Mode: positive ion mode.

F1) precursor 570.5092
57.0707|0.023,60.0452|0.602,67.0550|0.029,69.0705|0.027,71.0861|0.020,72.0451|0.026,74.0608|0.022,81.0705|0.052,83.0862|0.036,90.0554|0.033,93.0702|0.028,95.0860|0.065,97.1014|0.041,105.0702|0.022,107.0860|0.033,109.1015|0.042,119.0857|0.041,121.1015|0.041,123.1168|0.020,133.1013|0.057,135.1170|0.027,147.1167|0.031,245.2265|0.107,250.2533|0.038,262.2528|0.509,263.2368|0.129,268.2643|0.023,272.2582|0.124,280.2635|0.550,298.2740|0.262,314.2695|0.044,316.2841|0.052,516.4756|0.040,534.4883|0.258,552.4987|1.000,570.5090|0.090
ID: Assigned ions: 552.4987 C34H66NO4+, 280.2635 C18H34NO+, 262.2528 C18H32N+, 60.0452 C2H6NO+. Ion formula C34H68NO5+; adduct and structure open. Elutes at 493 s.

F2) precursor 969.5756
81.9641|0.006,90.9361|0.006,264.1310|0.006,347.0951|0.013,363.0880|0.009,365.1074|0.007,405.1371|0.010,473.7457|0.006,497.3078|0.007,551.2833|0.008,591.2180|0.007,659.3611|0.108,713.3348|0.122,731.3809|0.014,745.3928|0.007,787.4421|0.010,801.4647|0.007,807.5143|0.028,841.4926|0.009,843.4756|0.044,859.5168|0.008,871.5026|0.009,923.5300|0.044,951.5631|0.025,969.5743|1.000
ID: Not annotated. Elutes at 493 s.

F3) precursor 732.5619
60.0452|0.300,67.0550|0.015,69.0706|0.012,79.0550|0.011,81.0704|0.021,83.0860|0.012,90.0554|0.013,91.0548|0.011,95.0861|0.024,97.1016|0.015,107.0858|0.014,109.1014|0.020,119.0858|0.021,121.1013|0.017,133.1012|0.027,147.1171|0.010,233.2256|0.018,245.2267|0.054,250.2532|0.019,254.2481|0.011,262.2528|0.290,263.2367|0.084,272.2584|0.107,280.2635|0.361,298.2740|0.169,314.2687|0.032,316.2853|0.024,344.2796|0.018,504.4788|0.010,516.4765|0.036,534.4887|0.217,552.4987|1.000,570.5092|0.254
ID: Peaks explained: 552.4987 C34H66NO4+, 280.2635 C18H34NO+. Ion C40H78NO10+, likely [M+H]+ of C40H77NO10; structure open. Likely class: Sphingolipids. Elutes at 493 s.

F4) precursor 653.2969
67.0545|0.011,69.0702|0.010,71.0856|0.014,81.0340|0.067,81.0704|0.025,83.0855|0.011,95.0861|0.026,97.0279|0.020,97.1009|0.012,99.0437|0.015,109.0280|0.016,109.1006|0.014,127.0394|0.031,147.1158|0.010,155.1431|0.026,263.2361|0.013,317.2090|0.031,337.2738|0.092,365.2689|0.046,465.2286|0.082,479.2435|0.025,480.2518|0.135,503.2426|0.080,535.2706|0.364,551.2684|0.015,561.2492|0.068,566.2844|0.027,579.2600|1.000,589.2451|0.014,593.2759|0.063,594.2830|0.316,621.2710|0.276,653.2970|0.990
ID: Peaks explained: 621.2710 C36H37N4O6+, 593.2759 C35H37N4O5+, 579.2600 C34H35N4O5+, 561.2492 C34H33N4O4+, 81.0340 C5H5O+. Ion C37H41N4O7+, likely [M+H]+ of C37H40N4O7; structure open. Likely class: Tetrapyrroles and derivatives. Elutes at 493 s.

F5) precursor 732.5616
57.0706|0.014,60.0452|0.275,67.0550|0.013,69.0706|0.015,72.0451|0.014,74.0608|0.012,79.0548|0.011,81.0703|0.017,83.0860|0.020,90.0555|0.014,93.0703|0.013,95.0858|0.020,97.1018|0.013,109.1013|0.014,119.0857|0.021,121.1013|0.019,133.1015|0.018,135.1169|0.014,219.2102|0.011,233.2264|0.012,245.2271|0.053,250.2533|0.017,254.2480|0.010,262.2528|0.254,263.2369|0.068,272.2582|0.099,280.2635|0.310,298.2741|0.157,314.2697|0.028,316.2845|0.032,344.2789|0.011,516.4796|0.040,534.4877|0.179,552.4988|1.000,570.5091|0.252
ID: Fragment formulas: 552.4988 C34H66NO4+, 280.2635 C18H34NO+, 262.2528 C18H32N+, 60.0452 C2H6NO+. Ion C40H78NO10+, likely [M+H]+ of C40H77NO10; structure open. Likely class: Sphingolipids. Elutes at 494 s.

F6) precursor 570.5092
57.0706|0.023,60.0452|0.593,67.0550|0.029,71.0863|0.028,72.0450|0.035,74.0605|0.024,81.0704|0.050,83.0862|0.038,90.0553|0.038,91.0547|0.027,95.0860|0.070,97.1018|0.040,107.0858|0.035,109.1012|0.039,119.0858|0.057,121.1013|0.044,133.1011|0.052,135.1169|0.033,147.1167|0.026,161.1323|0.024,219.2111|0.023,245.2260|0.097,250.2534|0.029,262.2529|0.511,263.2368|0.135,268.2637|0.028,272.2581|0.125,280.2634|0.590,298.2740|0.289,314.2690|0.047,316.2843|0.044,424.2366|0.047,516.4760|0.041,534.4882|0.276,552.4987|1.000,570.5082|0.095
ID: Fragments: 552.4987 C34H66NO4+, 280.2634 C18H34NO+, 60.0452 C2H6NO+. Ion formula C34H68NO5+; adduct and structure open. Elutes at 495 s.

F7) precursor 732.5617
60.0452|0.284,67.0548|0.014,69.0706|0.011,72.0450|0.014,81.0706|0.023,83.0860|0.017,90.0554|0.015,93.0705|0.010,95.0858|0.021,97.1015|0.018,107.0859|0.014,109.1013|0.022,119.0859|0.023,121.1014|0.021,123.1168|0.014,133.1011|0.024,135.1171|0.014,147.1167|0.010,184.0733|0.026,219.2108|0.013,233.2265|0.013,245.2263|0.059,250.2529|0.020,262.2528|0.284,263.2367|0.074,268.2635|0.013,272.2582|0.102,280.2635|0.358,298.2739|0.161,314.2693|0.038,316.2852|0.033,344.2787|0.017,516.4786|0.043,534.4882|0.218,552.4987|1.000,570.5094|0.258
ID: Fragments: 552.4987 C34H66NO4+, 280.2635 C18H34NO+, 60.0452 C2H6NO+. Ion C40H78NO10+, likely [M+H]+ of C40H77NO10; structure open. Likely class: Sphingolipids. Elutes at 496 s.

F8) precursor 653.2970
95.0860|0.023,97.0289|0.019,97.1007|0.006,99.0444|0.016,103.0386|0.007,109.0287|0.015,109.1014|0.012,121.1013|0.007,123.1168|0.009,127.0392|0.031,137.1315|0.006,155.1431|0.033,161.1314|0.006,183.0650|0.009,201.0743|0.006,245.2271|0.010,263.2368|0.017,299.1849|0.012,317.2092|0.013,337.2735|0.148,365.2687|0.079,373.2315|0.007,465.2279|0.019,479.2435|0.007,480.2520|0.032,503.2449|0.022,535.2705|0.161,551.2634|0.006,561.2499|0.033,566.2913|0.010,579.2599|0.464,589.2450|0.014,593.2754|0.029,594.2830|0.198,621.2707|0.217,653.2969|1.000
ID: Peaks explained: 621.2707 C36H37N4O6+, 579.2599 C34H35N4O5+, 561.2499 C34H33N4O4+, 155.1431 C10H19O+. Ion C37H41N4O7+, likely [M+H]+ of C37H40N4O7; structure open. Likely class: Tetrapyrroles and derivatives. Elutes at 496 s.

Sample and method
Sample origin: Chrysanthemum
Mass spectrometer: Orbitrap Fusion
Study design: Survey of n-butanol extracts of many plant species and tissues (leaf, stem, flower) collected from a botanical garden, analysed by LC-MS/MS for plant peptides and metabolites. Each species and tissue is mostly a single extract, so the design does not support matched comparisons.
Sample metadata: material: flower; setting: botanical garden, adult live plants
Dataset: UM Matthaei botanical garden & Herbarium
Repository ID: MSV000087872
